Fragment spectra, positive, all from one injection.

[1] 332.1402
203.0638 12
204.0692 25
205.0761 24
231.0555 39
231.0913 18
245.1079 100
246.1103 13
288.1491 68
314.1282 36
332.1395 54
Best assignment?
The ion is C17H19FN3O3+. Elutes at 231 s.
Assigned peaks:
204.0692 C11H9FN2O+•
231.0555 C12H8FN2O2+
245.1079 C14H14FN2O+ loss of C3H5NO2
288.1491 C16H19FN3O+ loss of CO2
314.1282 C17H17FN3O2+ loss of H2O
332.1395 C17H19FN3O3+ precursor

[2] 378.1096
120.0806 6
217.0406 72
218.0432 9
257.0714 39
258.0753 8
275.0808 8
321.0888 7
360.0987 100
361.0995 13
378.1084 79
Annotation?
Likely formula C17H16FN3O6 ([M+H]+, ion C17H17FN3O6+). Class: Carboxylic acids and derivatives. Elutes at 237 s.
Assigned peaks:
217.0406 C11H6FN2O2+
257.0714 C14H10FN2O2+
275.0808 C14H12FN2O3+
360.0987 C17H15FN3O5+ loss of H2O
378.1084 C17H17FN3O6+ precursor
Possible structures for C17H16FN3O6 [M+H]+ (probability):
O=C(O)CNC(=O)CNc1cc2c(cc1F)c(=O)c(C(=O)O)cn2C1CC1 (in silico) 0.11
other 0.89

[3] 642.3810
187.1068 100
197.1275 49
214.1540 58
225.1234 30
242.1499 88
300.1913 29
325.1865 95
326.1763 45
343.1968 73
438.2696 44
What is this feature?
Likely formula C29H51N7O9 ([M+H]+, ion C29H52N7O9+). Elutes at 239 s.
Assigned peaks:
187.1068 C8H15N2O3+
197.1275 C10H17N2O2+
214.1540 C10H20N3O2+
225.1234 C11H17N2O3+
242.1499 C11H20N3O3+
325.1865 C15H25N4O4+
326.1763 C9H24N7O6+

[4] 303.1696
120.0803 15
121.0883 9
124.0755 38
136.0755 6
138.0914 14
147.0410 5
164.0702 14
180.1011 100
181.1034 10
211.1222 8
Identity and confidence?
Likely formula C17H22N2O3 ([M+H]+, ion C17H23N2O3+). Elutes at 241 s.
Assigned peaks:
120.0803 C8H10N+
124.0755 C7H10NO+
136.0755 C8H10NO+
138.0914 C8H12NO+
164.0702 C9H10NO2+
180.1011 C10H14NO2+
211.1222 C14H15N2+ loss of C3H8O3

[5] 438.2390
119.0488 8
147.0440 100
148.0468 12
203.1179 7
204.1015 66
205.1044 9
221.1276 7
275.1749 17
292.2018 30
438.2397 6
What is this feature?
Dicoumaroyl Spermidine, C25H31N3O4, [M+H]+, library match (level 2). SMILES O=C(C=Cc1ccc(O)cc1)NCCCCNCCCNC(=O)C=Cc1ccc(O)cc1. Elutes at 247 s.
Assigned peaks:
119.0488 C8H7O+
147.0440 C9H7O2+ coumaroyl acylium
203.1179 C12H15N2O+
204.1015 C12H14NO2+
221.1276 C12H17N2O2+
275.1749 C16H23N2O2+
292.2018 C16H26N3O2+
438.2397 C25H32N3O4+ precursor

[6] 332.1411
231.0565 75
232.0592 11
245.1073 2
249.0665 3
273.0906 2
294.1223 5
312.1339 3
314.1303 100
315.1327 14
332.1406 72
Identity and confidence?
The ion is C17H19FN3O3+. Elutes at 250 s.
Assigned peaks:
231.0565 C12H8FN2O2+
294.1223 C17H16N3O2+ loss of H3FO
314.1303 C17H17FN3O2+ loss of H2O
332.1406 C17H19FN3O3+ precursor

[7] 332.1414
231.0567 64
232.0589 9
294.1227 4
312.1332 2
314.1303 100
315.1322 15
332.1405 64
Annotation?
The ion is C17H19FN3O3+. Elutes at 251 s.
Assigned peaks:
231.0567 C12H8FN2O2+
314.1303 C17H17FN3O2+ loss of H2O
332.1405 C17H19FN3O3+ precursor

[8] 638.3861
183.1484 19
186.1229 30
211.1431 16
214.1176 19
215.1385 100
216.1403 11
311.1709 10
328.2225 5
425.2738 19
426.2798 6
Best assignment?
Likely formula C30H51N7O8 ([M+H]+, ion C30H52N7O8+). Elutes at 258 s.
Assigned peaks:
183.1484 C10H19N2O+
186.1229 C8H16N3O2+
211.1431 C11H19N2O2+
214.1176 C9H16N3O3+
215.1385 C10H19N2O3+
311.1709 C14H23N4O4+
425.2738 C21H37N4O5+

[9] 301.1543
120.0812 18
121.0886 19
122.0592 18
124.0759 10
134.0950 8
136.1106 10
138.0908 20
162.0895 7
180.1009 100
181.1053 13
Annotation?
The ion is C17H21N2O3+. Elutes at 262 s.
Assigned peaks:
120.0812 C8H10N+
121.0886 C8H11N+•
122.0592 C7H8NO+
124.0759 C7H10NO+
134.0950 C9H12N+
138.0908 C8H12NO+
180.1009 C10H14NO2+

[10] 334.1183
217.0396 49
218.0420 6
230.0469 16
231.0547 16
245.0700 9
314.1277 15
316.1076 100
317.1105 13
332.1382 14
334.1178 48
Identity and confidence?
Likely formula C16H16FN3O4 ([M+H]+, ion C16H17FN3O4+). Elutes at 264 s.
Assigned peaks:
316.1076 C16H15FN3O3+ loss of H2O
334.1178 C16H17FN3O4+ precursor
Possible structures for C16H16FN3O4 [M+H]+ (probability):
O=CNCCNc1cc2c(cc1F)c(=O)c(C(=O)O)cn2C1CC1 (in silico) 0.17
CC1COc2c(N3CC(N)C3)c(F)cc3c(=O)c(C(=O)O)cn1c23 0.08
other 0.75

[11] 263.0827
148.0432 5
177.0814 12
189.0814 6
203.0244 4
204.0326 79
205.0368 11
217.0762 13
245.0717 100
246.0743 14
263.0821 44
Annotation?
Likely formula C13H11FN2O3 ([M+H]+, ion C13H12FN2O3+). Class: Quinolines and derivatives. Elutes at 269 s.
Assigned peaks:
177.0814 C10H10FN2+ loss of C3H2O3
189.0814 C11H10FN2+ loss of C2H2O3
204.0326 C10H5FN2O2+•
217.0762 C12H10FN2O+ loss of CH2O2
245.0717 C13H10FN2O2+ loss of H2O
263.0821 C13H12FN2O3+ precursor
Possible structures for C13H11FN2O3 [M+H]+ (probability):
Nc1cc2c(cc1F)c(=O)c(C(=O)O)cn2C1CC1 0.38
other 0.62

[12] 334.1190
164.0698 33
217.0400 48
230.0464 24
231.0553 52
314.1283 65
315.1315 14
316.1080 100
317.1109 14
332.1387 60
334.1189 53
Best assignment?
Likely formula C16H16FN3O4 ([M+H]+, ion C16H17FN3O4+). Elutes at 269 s.
Assigned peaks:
164.0698 C9H10NO2+
316.1080 C16H15FN3O3+ loss of H2O
334.1189 C16H17FN3O4+ precursor
Possible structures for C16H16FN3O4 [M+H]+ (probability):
O=CNCCNc1cc2c(cc1F)c(=O)c(C(=O)O)cn2C1CC1 (in silico) 0.17
CC1COc2c(N3CC(N)C3)c(F)cc3c(=O)c(C(=O)O)cn1c23 0.08
other 0.75

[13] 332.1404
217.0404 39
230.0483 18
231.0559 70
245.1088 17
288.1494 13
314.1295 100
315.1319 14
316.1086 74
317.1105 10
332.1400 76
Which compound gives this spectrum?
Likely formula C17H18FN3O3 ([M+H]+, ion C17H19FN3O3+). Elutes at 271 s.
Assigned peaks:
217.0404 C11H6FN2O2+
230.0483 C12H7FN2O2+•
231.0559 C12H8FN2O2+
245.1088 C14H14FN2O+ loss of C3H5NO2
288.1494 C16H19FN3O+ loss of CO2
314.1295 C17H17FN3O2+ loss of H2O
316.1086 C16H15FN3O3+ loss of CH4
332.1400 C17H19FN3O3+ precursor

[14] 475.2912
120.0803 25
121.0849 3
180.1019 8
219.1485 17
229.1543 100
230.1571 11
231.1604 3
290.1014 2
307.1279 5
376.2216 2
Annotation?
Likely formula C25H38N4O5 ([M+H]+, ion C25H39N4O5+). Elutes at 273 s.
Assigned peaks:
120.0803 C8H10N+
180.1019 C10H14NO2+
219.1485 C13H19N2O+
229.1543 C11H21N2O3+
307.1279 C15H19N2O5+
Possible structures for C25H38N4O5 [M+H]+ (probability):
CCC(C)C(NC(=O)C1CCCN1C(=O)C(Cc1ccccc1)NC(=O)C(N)C(C)C)C(=O)O (in silico) 0.12
CC(C)CC(NC(=O)C1CCCN1C(=O)C(Cc1ccccc1)NC(=O)C(N)C(C)C)C(=O)O (in silico) 0.05
other 0.83

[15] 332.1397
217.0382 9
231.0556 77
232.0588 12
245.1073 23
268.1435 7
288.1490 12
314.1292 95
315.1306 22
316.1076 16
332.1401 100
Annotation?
The ion is C17H19FN3O3+. Elutes at 281 s.
Assigned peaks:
231.0556 C12H8FN2O2+
288.1490 C16H19FN3O+ loss of CO2
314.1292 C17H17FN3O2+ loss of H2O
316.1076 C16H15FN3O3+ loss of CH4
332.1401 C17H19FN3O3+ precursor

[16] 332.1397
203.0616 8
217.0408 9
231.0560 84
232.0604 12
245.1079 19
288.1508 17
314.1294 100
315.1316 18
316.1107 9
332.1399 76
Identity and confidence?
The ion is C17H19FN3O3+. Elutes at 283 s.
Assigned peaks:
203.0616 C11H8FN2O+
217.0408 C11H6FN2O2+
231.0560 C12H8FN2O2+
245.1079 C14H14FN2O+ loss of C3H5NO2
288.1508 C16H19FN3O+ loss of CO2
314.1294 C17H17FN3O2+ loss of H2O
332.1399 C17H19FN3O3+ precursor

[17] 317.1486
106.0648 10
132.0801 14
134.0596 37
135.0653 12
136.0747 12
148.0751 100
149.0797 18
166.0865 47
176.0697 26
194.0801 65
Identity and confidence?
The ion is C17H21N2O4+. Elutes at 294 s.
Assigned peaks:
106.0648 C7H8N+
132.0801 C9H10N+
134.0596 C8H8NO+
136.0747 C8H10NO+
148.0751 C9H10NO+
166.0865 C9H12NO2+
176.0697 C10H10NO2+
194.0801 C10H12NO3+

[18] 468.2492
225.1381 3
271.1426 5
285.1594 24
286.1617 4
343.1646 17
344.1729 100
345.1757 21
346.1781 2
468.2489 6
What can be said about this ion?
The ion is C26H34N3O5+. Possibly formed in the source. Elutes at 299 s.
Assigned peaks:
271.1426 C16H19N2O2+
285.1594 C17H21N2O2+
343.1646 C19H23N2O4+
344.1729 C19H24N2O4+•
468.2489 C26H34N3O5+ precursor

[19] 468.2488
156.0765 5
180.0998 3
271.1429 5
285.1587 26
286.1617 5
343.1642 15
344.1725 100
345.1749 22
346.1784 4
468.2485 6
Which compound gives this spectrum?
The ion is C26H34N3O5+. Possibly formed in the source. Elutes at 301 s.
Assigned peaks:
156.0765 C6H10N3O2+
271.1429 C16H19N2O2+
285.1587 C17H21N2O2+
343.1642 C19H23N2O4+
344.1725 C19H24N2O4+•
468.2485 C26H34N3O5+ precursor

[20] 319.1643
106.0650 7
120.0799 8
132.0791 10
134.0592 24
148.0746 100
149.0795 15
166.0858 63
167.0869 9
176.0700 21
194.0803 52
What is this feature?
Likely formula C17H22N2O4 ([M+H]+, ion C17H23N2O4+). Elutes at 301 s.
Assigned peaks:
106.0650 C7H8N+
120.0799 C8H10N+
134.0592 C8H8NO+
148.0746 C9H10NO+
166.0858 C9H12NO2+
176.0700 C10H10NO2+
194.0803 C10H12NO3+

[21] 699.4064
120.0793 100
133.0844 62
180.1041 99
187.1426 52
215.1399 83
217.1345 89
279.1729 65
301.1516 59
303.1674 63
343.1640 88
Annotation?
Not annotated. Elutes at 305 s.

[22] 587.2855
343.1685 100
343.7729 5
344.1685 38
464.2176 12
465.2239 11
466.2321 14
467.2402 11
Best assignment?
Likely formula C33H38N4O6 ([M+H]+, ion C33H39N4O6+). Elutes at 322 s.
Assigned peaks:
343.1685 C24H23O2+
344.1685 C14H24N4O6+•
464.2176 C26H30N3O5+
466.2321 C26H32N3O5+
Possible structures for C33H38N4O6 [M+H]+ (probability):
C=CC1=C(C)C(Cc2[nH]c(C=C3N=C(CC4NC(=O)C(C)=C4C=C)C(C)=C3CCC(=O)O)c(CCC(=O)O)c2C)NC1=O (in silico) 0.13
other 0.87

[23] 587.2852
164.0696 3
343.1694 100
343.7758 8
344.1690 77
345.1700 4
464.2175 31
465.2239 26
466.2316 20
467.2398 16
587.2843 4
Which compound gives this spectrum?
Likely formula C33H38N4O6 ([M+H]+, ion C33H39N4O6+). Elutes at 323 s.
Assigned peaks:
343.1694 C24H23O2+
344.1690 C14H24N4O6+•
464.2175 C26H30N3O5+
466.2316 C26H32N3O5+
587.2843 C33H39N4O6+ precursor
Possible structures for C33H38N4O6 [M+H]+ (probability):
C=CC1=C(C)C(Cc2[nH]c(C=C3N=C(CC4NC(=O)C(C)=C4C=C)C(C)=C3CCC(=O)O)c(CCC(=O)O)c2C)NC1=O (in silico) 0.13
other 0.87

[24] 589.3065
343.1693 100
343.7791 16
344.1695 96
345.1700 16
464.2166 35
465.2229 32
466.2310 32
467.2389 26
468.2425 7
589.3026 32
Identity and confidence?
No annotation. Elutes at 324 s.

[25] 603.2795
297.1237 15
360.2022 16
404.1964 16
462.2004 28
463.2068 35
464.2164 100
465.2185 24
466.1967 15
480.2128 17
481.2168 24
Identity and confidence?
Likely formula C33H38N4O7 ([M+H]+, ion C33H39N4O7+). Class: Tetrapyrroles and derivatives. Elutes at 329 s.
Assigned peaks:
297.1237 C17H17N2O3+
360.2022 C17H30NO7+
404.1964 C24H26N3O3+
462.2004 C26H28N3O5+
463.2068 C26H29N3O5+•
464.2164 C26H30N3O5+
466.1967 C25H28N3O6+
481.2168 C26H31N3O6+•

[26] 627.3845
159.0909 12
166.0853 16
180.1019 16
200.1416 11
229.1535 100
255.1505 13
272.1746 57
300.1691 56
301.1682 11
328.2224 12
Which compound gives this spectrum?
Likely formula C33H50N6O6 ([M+H]+, ion C33H51N6O6+). Elutes at 333 s.
Assigned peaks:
159.0909 C10H11N2+
166.0853 C9H12NO2+
180.1019 C10H14NO2+
229.1535 C11H21N2O3+
272.1746 C16H22N3O+
300.1691 C17H22N3O2+
301.1682 C21H21N2+
328.2224 C16H30N3O4+

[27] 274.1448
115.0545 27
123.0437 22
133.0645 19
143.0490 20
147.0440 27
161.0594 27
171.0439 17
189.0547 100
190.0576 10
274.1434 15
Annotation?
The ion is C16H20NO3+. Elutes at 337 s.
Assigned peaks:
115.0545 C9H7+
123.0437 C7H7O2+
133.0645 C9H9O+
143.0490 C10H7O+
147.0440 C9H7O2+
161.0594 C10H9O2+
171.0439 C11H7O2+
189.0547 C11H9O3+ loss of C5H11N
274.1434 C16H20NO3+ precursor

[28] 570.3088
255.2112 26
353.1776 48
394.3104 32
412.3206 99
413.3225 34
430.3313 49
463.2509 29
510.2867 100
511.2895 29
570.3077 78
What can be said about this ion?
Likely formula C29H47NO8S ([M+H]+, ion C29H48NO8S+). Class: Steroids and steroid derivatives. Elutes at 339 s.
Assigned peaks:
255.2112 C19H27+
353.1776 C19H29O4S+
412.3206 C27H42NO2+
463.2509 C26H39O5S+
510.2867 C27H44NO6S+ loss of C2H4O2
570.3077 C29H48NO8S+ precursor

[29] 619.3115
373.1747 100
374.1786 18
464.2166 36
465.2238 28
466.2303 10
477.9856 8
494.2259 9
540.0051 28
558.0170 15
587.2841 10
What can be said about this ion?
Likely formula C34H42N4O7 ([M+H]+, ion C34H43N4O7+). Elutes at 339 s.
Assigned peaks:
373.1747 C20H25N2O5+
464.2166 C26H30N3O5+
466.2303 C26H32N3O5+
494.2259 C27H32N3O6+
587.2841 C33H39N4O6+ loss of CH4O

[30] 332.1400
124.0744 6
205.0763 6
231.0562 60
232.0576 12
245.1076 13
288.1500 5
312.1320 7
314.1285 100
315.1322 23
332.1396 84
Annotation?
The ion is C17H19FN3O3+. Class: Quinolines and derivatives. Elutes at 344 s.
Assigned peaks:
124.0744 C7H10NO+
231.0562 C12H8FN2O2+
288.1500 C16H19FN3O+ loss of CO2
312.1320 C17H18N3O3+ loss of HF
314.1285 C17H17FN3O2+ loss of H2O
332.1396 C17H19FN3O3+ precursor

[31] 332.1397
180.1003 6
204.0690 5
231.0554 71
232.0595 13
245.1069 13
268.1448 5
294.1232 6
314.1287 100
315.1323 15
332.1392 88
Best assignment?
The ion is C17H19FN3O3+. Elutes at 345 s.
Assigned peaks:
231.0554 C12H8FN2O2+
314.1287 C17H17FN3O2+ loss of H2O
332.1392 C17H19FN3O3+ precursor

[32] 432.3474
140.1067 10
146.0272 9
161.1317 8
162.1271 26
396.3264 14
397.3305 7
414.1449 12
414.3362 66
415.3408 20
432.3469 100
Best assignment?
Likely formula C27H45NO3 ([M+H]+, ion C27H46NO3+). Class: Steroids and steroid derivatives. Elutes at 363 s.
Assigned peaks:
140.1067 C8H14NO+
161.1317 C12H17+
162.1271 C11H16N+
396.3264 C27H42NO+ loss of 2 H2O
397.3305 C27H43NO+•
414.3362 C27H44NO2+ loss of H2O
432.3469 C27H46NO3+ precursor

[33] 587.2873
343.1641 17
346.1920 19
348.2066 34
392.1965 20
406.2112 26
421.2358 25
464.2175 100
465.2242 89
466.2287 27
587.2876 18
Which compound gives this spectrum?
Likely formula C33H38N4O6 ([M+H]+, ion C33H39N4O6+). Class: Tetrapyrroles and derivatives. Elutes at 369 s.
Assigned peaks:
343.1641 C19H23N2O4+
348.2066 C22H26N3O+
392.1965 C23H26N3O3+
406.2112 C24H28N3O3+
464.2175 C26H30N3O5+
587.2876 C33H39N4O6+ precursor
Possible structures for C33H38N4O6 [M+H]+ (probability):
C=CC1=C(C)C(Cc2[nH]c(C=c3[nH]c(=CC4=NC(=O)C(C)C4=CC)c(C)c3CCC(=O)O)c(CCC(=O)O)c2C)NC1=O 0.22
other 0.78

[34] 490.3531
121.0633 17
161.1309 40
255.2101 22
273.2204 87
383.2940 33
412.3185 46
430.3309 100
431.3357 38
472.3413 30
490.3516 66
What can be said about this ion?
The ion is C29H48NO5+. Elutes at 369 s.
Assigned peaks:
255.2101 C19H27+
273.2204 C19H29O+
383.2940 C26H39O2+
412.3185 C27H42NO2+ loss of C2H6O3
430.3309 C27H44NO3+ loss of C2H4O2
472.3413 C29H46NO4+ loss of H2O
490.3516 C29H48NO5+ precursor

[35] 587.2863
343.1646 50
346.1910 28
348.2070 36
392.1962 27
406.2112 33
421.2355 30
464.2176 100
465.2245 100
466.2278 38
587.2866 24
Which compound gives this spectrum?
Likely formula C33H38N4O6 ([M+H]+, ion C33H39N4O6+). Elutes at 371 s.
Assigned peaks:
343.1646 C19H23N2O4+
346.1910 C22H24N3O+
392.1962 C23H26N3O3+
406.2112 C24H28N3O3+
464.2176 C26H30N3O5+
587.2866 C33H39N4O6+ precursor
Possible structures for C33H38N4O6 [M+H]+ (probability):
C=CC1=C(C)C(Cc2[nH]c(C=c3[nH]c(=CC4=NC(=O)C(C)C4=CC)c(C)c3CCC(=O)O)c(CCC(=O)O)c2C)NC1=O 0.22
other 0.78

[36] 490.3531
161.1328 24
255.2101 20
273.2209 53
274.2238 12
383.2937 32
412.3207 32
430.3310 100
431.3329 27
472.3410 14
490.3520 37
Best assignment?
Likely formula C29H47NO5 ([M+H]+, ion C29H48NO5+). Elutes at 372 s.
Assigned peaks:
161.1328 C12H17+
255.2101 C19H27+
273.2209 C19H29O+
383.2937 C26H39O2+
412.3207 C27H42NO2+ loss of C2H6O3
430.3310 C27H44NO3+ loss of C2H4O2
472.3410 C29H46NO4+ loss of H2O
490.3520 C29H48NO5+ precursor
Possible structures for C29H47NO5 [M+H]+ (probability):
CC(=O)OC1CC(CO)CNC12OC1CC3C4CCC5CC(O)CCC5(C)C4CCC3(C)C1C2C (in silico) 0.15
CC(=O)OC1CCC2(C)C(CCC3C2CCC2(C)C3CC3OC4(NCC(CO)CC4O)C(C)C32)C1 (in silico) 0.03
other 0.82

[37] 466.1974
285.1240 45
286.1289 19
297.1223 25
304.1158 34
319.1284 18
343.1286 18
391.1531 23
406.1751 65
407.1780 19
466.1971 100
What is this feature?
Likely formula C25H27N3O6 ([M+H]+, ion C25H28N3O6+). Class: Tetrapyrroles and derivatives. Elutes at 374 s.
Assigned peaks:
285.1240 C19H15N3+•
297.1223 C17H17N2O3+
304.1158 C16H18NO5+
319.1284 C16H19N2O5+
343.1286 C18H19N2O5+
391.1531 C24H23O5+ loss of CH5N3O
406.1751 C23H24N3O4+ loss of C2H4O2
466.1971 C25H28N3O6+ precursor
Possible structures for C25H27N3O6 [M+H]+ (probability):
Uroerythrin, C=CC1=C(C)C(=O)N=C1C=c1[nH]c(=Cc2[nH]c(O)c(C)c2CCC(=O)O)c(CCC(=O)O)c1C 0.29
C=CC1=C(C)C(=Cc2[nH]c(C=C3NC(=O)C(C)=C3CCC(=O)O)c(CCC(=O)O)c2C)NC1=O 0.25
other 0.46

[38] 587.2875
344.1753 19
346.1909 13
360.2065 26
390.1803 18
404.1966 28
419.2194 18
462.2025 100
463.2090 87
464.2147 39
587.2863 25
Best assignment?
Likely formula C33H38N4O6 ([M+H]+, ion C33H39N4O6+). Class: Tetrapyrroles and derivatives. Elutes at 376 s.
Assigned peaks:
344.1753 C22H22N3O+
346.1909 C22H24N3O+
360.2065 C23H26N3O+
390.1803 C23H24N3O3+
404.1966 C24H26N3O3+
419.2194 C27H31O4+
463.2090 C28H31O6+
587.2863 C33H39N4O6+ precursor
Possible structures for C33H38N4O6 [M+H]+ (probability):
C=CC1=C(C)C(=O)NC1=CC1=NC(=Cc2[nH]c(CC3NC(=O)C(CC)=C3C)c(C)c2CCC(=O)O)C(CCC(=O)O)=C1C (in silico) 0.12
other 0.88

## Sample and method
Listed for the study as a whole: Homo sapiens, Rattus norvegicus
Mass spectrometer: maXis
Preparation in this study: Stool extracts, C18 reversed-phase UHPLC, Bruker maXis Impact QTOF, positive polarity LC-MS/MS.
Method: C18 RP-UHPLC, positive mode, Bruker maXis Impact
Material: stool
Title: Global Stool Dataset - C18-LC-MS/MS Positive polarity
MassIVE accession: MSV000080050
